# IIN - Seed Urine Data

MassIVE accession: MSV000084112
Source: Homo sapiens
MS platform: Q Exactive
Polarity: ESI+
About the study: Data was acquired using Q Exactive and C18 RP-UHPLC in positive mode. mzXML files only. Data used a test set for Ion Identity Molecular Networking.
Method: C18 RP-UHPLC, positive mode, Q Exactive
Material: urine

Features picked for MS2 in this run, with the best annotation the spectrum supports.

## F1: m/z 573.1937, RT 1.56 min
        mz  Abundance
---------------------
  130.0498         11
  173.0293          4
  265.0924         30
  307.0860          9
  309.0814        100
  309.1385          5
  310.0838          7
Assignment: No confident match or formula.

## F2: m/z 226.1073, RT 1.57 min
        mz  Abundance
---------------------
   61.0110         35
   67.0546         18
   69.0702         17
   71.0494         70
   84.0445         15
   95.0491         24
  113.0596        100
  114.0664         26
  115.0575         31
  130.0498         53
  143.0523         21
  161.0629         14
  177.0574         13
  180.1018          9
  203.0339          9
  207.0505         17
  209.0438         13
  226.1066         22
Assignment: The ion is C11H16NO4+.
Peak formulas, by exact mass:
- m/z 67.0546 C5H7+
- m/z 69.0702 C5H9+
- m/z 71.0494 C4H7O+
- m/z 84.0445 C4H6NO+
- m/z 95.0491 C6H7O+
- m/z 113.0596 C6H9O2+
- m/z 130.0498 C5H8NO3+ (C6H8O lost)
- m/z 180.1018 C10H14NO2+ (CH2O2 lost)
- m/z 226.1066 C11H16NO4+ (precursor)

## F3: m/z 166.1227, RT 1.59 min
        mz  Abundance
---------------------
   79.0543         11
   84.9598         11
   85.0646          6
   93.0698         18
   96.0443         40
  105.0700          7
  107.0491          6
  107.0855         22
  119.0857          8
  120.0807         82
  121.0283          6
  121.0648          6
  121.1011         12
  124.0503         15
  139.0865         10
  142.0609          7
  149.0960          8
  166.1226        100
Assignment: The ion is C10H16NO+.
Peak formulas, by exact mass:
- m/z 79.0543 C6H7+ (C4H9NO lost)
- m/z 85.0646 C5H9O+ (C5H7N lost)
- m/z 93.0698 C7H9+ (C3H7NO lost)
- m/z 96.0443 C5H6NO+ (C5H10 lost)
- m/z 105.0700 C8H9+ (C2H7NO lost)
- m/z 107.0491 C7H7O+ (C3H9N lost)
- m/z 107.0855 C8H11+ (C2H5NO lost)
- m/z 119.0857 C9H11+ (CH5NO lost)
- m/z 120.0807 C8H10N+ (C2H6O lost)
- m/z 121.0648 C8H9O+ (C2H7N lost)
- m/z 121.1011 C9H13+ (CH3NO lost)
- m/z 149.0960 C10H13O+ (NH3 lost)
- m/z 166.1226 C10H16NO+ (precursor)

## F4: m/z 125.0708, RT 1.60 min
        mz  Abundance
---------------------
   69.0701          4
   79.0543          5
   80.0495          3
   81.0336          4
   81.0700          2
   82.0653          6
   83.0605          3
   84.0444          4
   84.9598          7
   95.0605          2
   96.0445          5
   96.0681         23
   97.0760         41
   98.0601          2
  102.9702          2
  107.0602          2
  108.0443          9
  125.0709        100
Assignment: C6H9N2O+; most likely C6H8N2O as [M+H]+. No structure assigned.
Peak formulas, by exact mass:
- m/z 69.0701 C5H9+ (CN2O lost)
- m/z 80.0495 C5H6N+ (CH3NO lost)
- m/z 81.0336 C5H5O+ (CH4N2 lost)
- m/z 82.0653 C5H8N+ (HNCO lost)
- m/z 83.0605 C4H7N2+ (C2H2O lost)
- m/z 84.0444 C4H6NO+ (C2H3N lost)
- m/z 95.0605 C5H7N2+ (CH2O lost)
- m/z 96.0445 C5H6NO+ (CH3N lost)
- m/z 97.0760 C5H9N2+ (CO lost)
- m/z 98.0601 C5H8NO+ (HCN lost)
- m/z 107.0602 C6H7N2+ (H2O lost)
- m/z 108.0443 C6H6NO+ (NH3 lost)
- m/z 125.0709 C6H9N2O+ (precursor)

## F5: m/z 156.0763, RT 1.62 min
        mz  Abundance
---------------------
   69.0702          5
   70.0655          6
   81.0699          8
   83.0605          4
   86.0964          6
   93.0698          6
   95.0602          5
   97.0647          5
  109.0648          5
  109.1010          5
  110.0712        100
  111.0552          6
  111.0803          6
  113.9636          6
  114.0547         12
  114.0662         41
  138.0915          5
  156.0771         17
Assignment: C6H10N3O2+; most likely C6H9N3O2 as [M+H]+. No structure assigned.
Peak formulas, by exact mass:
- m/z 69.0702 C5H9+ (CHN3O2 lost)
- m/z 70.0655 C4H8N+ (C2H2N2O2 lost)
- m/z 83.0605 C4H7N2+ (C2H3NO2 lost)
- m/z 95.0602 C5H7N2+ (CH3NO2 lost)
- m/z 110.0712 C5H8N3+ (CH2O2 lost)
- m/z 111.0552 C5H7N2O+ (CH3NO lost)
- m/z 114.0547 C5H8NO2+ (CH2N2 lost)
- m/z 114.0662 C4H8N3O+ (C2H2O lost)
- m/z 156.0771 C6H10N3O2+ (precursor)
Chance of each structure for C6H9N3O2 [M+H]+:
- histidine, NC(Cc1c[nH]cn1)C(=O)O (49%)
- not listed (51%)

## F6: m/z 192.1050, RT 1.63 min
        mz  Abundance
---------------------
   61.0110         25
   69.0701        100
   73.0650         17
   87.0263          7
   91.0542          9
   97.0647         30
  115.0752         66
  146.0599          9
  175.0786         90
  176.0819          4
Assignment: The ion is C8H18NO2S+.
Peak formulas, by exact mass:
- m/z 61.0110 C2H5S+
- m/z 69.0701 C5H9+
- m/z 73.0650 C4H9O+
- m/z 87.0263 C4H7S+
- m/z 91.0542 C7H7+
- m/z 97.0647 C6H9O+ (C2H9NOS lost)
- m/z 115.0752 C6H11O2+ (C2H7NS lost)
- m/z 175.0786 C8H15O2S+ (NH3 lost)

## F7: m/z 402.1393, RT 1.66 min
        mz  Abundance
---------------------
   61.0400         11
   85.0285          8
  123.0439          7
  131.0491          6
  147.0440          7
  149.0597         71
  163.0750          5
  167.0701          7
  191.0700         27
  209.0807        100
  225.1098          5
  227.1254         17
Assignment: C17H24NO10+; most likely C17H20O10 as [M+NH4]+. No structure assigned.
Peak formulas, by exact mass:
- m/z 85.0285 C4H5O2+
- m/z 123.0439 C7H7O2+
- m/z 131.0491 C9H7O+
- m/z 147.0440 C9H7O2+
- m/z 149.0597 C9H9O2+
- m/z 163.0750 C10H11O2+
- m/z 167.0701 C9H11O3+
- m/z 191.0700 C11H11O3+
- m/z 209.0807 C11H13O4+
Chance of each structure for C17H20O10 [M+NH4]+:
- O=C1CCC(Cc2ccc(O)c(OC3OC(C(=O)O)C(O)C(O)C3O)c2)O1 (18%)
- O=C1CCC(Cc2ccc(OC3OC(C(=O)O)C(O)C(O)C3O)c(O)c2)O1 (10%)
- not listed (72%)

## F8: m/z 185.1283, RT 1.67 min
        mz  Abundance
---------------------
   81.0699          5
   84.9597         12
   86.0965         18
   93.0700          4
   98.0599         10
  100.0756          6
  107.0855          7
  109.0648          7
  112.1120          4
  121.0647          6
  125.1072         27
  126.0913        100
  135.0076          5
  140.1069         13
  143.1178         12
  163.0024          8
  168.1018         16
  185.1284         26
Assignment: The ion is C9H17N2O2+.
Peak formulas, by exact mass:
- m/z 81.0699 C6H9+
- m/z 86.0965 C5H12N+ (C4H5NO2 lost)
- m/z 93.0700 C7H9+ (C2H8N2O2 lost)
- m/z 98.0599 C5H8NO+ (C4H9NO lost)
- m/z 100.0756 C5H10NO+ (C4H7NO lost)
- m/z 107.0855 C8H11+ (CH6N2O2 lost)
- m/z 109.0648 C7H9O+ (C2H8N2O lost)
- m/z 112.1120 C7H14N+ (C2H3NO2 lost)
- m/z 121.0647 C8H9O+ (CH8N2O lost)
- m/z 125.1072 C7H13N2+ (C2H4O2 lost)
- m/z 126.0913 C7H12NO+ (C2H5NO lost)
- m/z 140.1069 C8H14NO+ (CH3NO lost)
- m/z 143.1178 C7H15N2O+ (C2H2O lost)
- m/z 168.1018 C9H14NO2+ (NH3 lost)
- m/z 185.1284 C9H17N2O2+ (precursor)

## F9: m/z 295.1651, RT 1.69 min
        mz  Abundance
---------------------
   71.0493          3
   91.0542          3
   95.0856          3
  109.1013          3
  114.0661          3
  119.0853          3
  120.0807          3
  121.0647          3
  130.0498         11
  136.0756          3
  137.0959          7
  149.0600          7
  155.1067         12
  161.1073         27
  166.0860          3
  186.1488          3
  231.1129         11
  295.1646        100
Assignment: The ion is C15H23N2O4+.
Peak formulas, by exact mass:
- m/z 71.0493 C4H7O+
- m/z 91.0542 C7H7+
- m/z 95.0856 C7H11+
- m/z 109.1013 C8H13+
- m/z 119.0853 C9H11+
- m/z 120.0807 C8H10N+
- m/z 121.0647 C8H9O+
- m/z 130.0498 C5H8NO3+
- m/z 136.0756 C8H10NO+
- m/z 137.0959 C9H13O+
- m/z 149.0600 C9H9O2+
- m/z 155.1067 C9H15O2+
- m/z 161.1073 C10H13N2+
- m/z 166.0860 C9H12NO2+
- m/z 186.1488 C10H20NO2+
- m/z 231.1129 C13H15N2O2+ (C2H8O2 lost)
- m/z 295.1646 C15H23N2O4+ (precursor)

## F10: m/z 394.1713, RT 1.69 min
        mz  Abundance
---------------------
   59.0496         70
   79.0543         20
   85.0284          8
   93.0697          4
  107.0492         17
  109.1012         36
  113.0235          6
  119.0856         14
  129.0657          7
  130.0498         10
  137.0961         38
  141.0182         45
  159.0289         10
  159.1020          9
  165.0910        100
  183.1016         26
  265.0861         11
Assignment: C16H28NO10+; most likely C16H24O10 as [M+NH4]+. No structure assigned.
Peak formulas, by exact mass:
- m/z 59.0496 C3H7O+
- m/z 79.0543 C6H7+
- m/z 85.0284 C4H5O2+
- m/z 93.0697 C7H9+
- m/z 107.0492 C7H7O+
- m/z 109.1012 C8H13+
- m/z 113.0235 C5H5O3+
- m/z 119.0856 C9H11+
- m/z 137.0961 C9H13O+
- m/z 141.0182 C6H5O4+
- m/z 159.0289 C6H7O5+
- m/z 159.1020 C8H15O3+
- m/z 165.0910 C10H13O2+
- m/z 183.1016 C10H15O3+

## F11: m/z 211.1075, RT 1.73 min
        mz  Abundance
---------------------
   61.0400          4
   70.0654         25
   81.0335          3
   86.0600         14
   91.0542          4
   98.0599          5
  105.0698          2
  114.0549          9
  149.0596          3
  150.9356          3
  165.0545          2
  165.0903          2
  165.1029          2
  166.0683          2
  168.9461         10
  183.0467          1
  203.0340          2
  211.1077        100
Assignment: C10H15N2O3+; most likely C10H14N2O3 as [M+H]+. No structure assigned.
Peak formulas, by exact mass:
- m/z 70.0654 C4H8N+
- m/z 81.0335 C5H5O+
- m/z 86.0600 C4H8NO+
- m/z 91.0542 C7H7+
- m/z 98.0599 C5H8NO+
- m/z 105.0698 C8H9+
- m/z 114.0549 C5H8NO2+ (C5H7NO lost)
- m/z 149.0596 C9H9O2+ (CH6N2O lost)
- m/z 165.0545 C9H9O3+ (CH6N2 lost)
- m/z 165.1029 C9H13N2O+ (CH2O2 lost)
- m/z 211.1077 C10H15N2O3+ (precursor)
Chance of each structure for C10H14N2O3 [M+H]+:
- Cyclic-Pro-hyp, O=C1C2CC(O)CN2C(=O)C2CCCN12 (26%)
- not listed (74%)

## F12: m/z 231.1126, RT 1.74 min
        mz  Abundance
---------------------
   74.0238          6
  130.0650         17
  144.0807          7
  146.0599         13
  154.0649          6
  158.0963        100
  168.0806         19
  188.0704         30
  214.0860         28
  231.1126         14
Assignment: Putatively Tetrahydroharman-3-carboxylic acid (C13H14N2O2, [M+H]+): CC1NC(C(=O)O)Cc2c1[nH]c1ccccc21.
Peak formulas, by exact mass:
- m/z 74.0238 C2H4NO2+
- m/z 130.0650 C9H8N+ indolylmethyl (quinolinium)
- m/z 144.0807 C10H10N+ (C3H5NO2 lost)
- m/z 146.0599 C9H8NO+ (C4H7NO lost)
- m/z 154.0649 C11H8N+ (C2H7NO2 lost)
- m/z 158.0963 C11H12N+ (C2H3NO2 lost)
- m/z 168.0806 C12H10N+ (CH5NO2 lost)
- m/z 188.0704 C11H10NO2+ (C2H5N lost)
- m/z 214.0860 C13H12NO2+ (NH3 lost)
- m/z 231.1126 C13H15N2O2+ (precursor)

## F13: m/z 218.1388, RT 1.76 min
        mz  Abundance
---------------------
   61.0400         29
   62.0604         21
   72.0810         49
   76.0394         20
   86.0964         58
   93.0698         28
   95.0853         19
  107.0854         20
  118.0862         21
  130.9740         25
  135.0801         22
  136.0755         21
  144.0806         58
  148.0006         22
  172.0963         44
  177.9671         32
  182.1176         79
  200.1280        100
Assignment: Tentative composition C10H20NO4+.
Peak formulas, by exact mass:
- m/z 62.0604 C2H8NO+
- m/z 72.0810 C4H10N+
- m/z 76.0394 C2H6NO2+
- m/z 86.0964 C5H12N+
- m/z 93.0698 C7H9+
- m/z 95.0853 C7H11+
- m/z 107.0854 C8H11+
- m/z 118.0862 C5H12NO2+
- m/z 135.0801 C9H11O+ (CH9NO3 lost)
- m/z 136.0755 C8H10NO+ (C2H10O3 lost)
- m/z 172.0963 C8H14NO3+ (C2H6O lost)
- m/z 182.1176 C10H16NO2+ (2 H2O lost)
- m/z 200.1280 C10H18NO3+ (H2O lost)

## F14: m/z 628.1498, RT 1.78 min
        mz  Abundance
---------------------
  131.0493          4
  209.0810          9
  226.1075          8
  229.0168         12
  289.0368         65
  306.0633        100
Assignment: Unknown.

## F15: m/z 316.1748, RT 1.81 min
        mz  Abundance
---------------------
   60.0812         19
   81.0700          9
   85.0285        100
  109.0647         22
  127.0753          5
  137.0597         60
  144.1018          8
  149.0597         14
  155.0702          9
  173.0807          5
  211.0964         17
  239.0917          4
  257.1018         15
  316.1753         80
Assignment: [M+H]+ of CAR 8:2;O2, C15H25NO6 (rule-based lipid annotation).
Peak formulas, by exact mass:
- m/z 60.0812 C3H10N+
- m/z 81.0700 C6H9+
- m/z 85.0285 C4H5O2+
- m/z 109.0647 C7H9O+
- m/z 127.0753 C7H11O2+
- m/z 137.0597 C8H9O2+
- m/z 144.1018 C7H14NO2+
- m/z 149.0597 C9H9O2+
- m/z 155.0702 C8H11O3+
- m/z 173.0807 C8H13O4+
- m/z 211.0964 C11H15O4+
- m/z 239.0917 C12H15O5+ (C3H11NO lost)
- m/z 257.1018 C12H17O6+ (C3H9N lost)
- m/z 316.1753 C15H26NO6+ (precursor)

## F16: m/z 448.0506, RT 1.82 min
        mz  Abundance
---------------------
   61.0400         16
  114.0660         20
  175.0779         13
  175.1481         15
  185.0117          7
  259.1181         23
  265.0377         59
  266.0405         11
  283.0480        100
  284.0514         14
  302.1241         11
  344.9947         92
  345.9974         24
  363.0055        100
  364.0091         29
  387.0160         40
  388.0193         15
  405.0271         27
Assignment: Unassigned.

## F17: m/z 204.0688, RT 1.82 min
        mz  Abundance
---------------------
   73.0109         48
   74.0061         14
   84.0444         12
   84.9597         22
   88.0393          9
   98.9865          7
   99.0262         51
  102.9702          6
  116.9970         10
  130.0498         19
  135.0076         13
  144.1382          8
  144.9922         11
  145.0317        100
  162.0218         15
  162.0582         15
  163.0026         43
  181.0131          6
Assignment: C8H14NO3S+; most likely C8H13NO3S as [M+H]+. No structure assigned.
Peak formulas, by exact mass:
- m/z 73.0109 C3H5S+
- m/z 74.0061 C2H4NS+
- m/z 84.0444 C4H6NO+
- m/z 88.0393 C3H6NO2+
- m/z 99.0262 C5H7S+
- m/z 130.0498 C5H8NO3+ (C3H6S lost)
- m/z 145.0317 C6H9O2S+ (C2H5NO lost)
- m/z 162.0218 C5H8NO3S+ (C3H6 lost)
- m/z 162.0582 C6H12NO2S+ (C2H2O lost)
Chance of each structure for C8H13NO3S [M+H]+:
- N-acetyl-S-allylcysteine, C=CCSCC(NC(C)=O)C(=O)O (48%)
- not listed (52%)

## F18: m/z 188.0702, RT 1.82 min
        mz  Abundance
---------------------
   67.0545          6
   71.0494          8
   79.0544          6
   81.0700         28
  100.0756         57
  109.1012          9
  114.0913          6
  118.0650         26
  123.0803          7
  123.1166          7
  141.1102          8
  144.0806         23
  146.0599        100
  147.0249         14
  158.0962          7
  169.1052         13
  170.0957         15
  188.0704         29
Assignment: The ion is C11H10NO2+. Possibly formed in the source.
Peak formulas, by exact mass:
- m/z 67.0545 C5H7+
- m/z 79.0544 C6H7+
- m/z 118.0650 C8H8N+ (C3H2O2 lost)
- m/z 144.0806 C10H10N+ (CO2 lost)
- m/z 146.0599 C9H8NO+ (C2H2O lost)
- m/z 188.0704 C11H10NO2+ (precursor)

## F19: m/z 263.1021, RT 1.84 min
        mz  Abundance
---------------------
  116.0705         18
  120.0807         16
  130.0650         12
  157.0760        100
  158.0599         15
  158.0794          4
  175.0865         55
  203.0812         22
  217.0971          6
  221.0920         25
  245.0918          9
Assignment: C13H15N2O4+; most likely C13H14N2O4 as [M+H]+. No structure assigned.
Peak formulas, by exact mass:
- m/z 116.0705 C5H10NO2+
- m/z 120.0807 C8H10N+
- m/z 130.0650 C9H8N+
- m/z 157.0760 C10H9N2+
- m/z 158.0599 C10H8NO+
- m/z 175.0865 C10H11N2O+ (C3H4O3 lost)
- m/z 203.0812 C11H11N2O2+ (C2H4O2 lost)
- m/z 217.0971 C12H13N2O2+ (CH2O2 lost)
- m/z 221.0920 C11H13N2O3+ (C2H2O lost)
- m/z 245.0918 C13H13N2O3+ (H2O lost)
Chance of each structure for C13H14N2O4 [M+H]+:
- CC(=O)N1C(C(=O)O)CC2(O)c3ccccc3NC12 (40%)
- 2-acetamido-3-(2-oxo-1,3-dihydroindol-3-yl)propanoic acid, CC(=O)NC(CC1C(=O)Nc2ccccc21)C(=O)O (16%)
- not listed (44%)

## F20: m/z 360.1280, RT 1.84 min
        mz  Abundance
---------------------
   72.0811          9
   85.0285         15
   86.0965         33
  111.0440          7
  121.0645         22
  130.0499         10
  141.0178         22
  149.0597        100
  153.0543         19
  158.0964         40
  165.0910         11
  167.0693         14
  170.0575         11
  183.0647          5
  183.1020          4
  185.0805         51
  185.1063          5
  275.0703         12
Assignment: The ion is C15H22NO9+.
Peak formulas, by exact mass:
- m/z 85.0285 C4H5O2+
- m/z 111.0440 C6H7O2+
- m/z 121.0645 C8H9O+
- m/z 141.0178 C6H5O4+
- m/z 149.0597 C9H9O2+
- m/z 153.0543 C8H9O3+
- m/z 158.0964 C11H12N+
- m/z 165.0910 C10H13O2+
- m/z 167.0693 C9H11O3+
- m/z 170.0575 C8H10O4+•
- m/z 183.0647 C9H11O4+
- m/z 183.1020 C10H15O3+
- m/z 185.0805 C9H13O4+
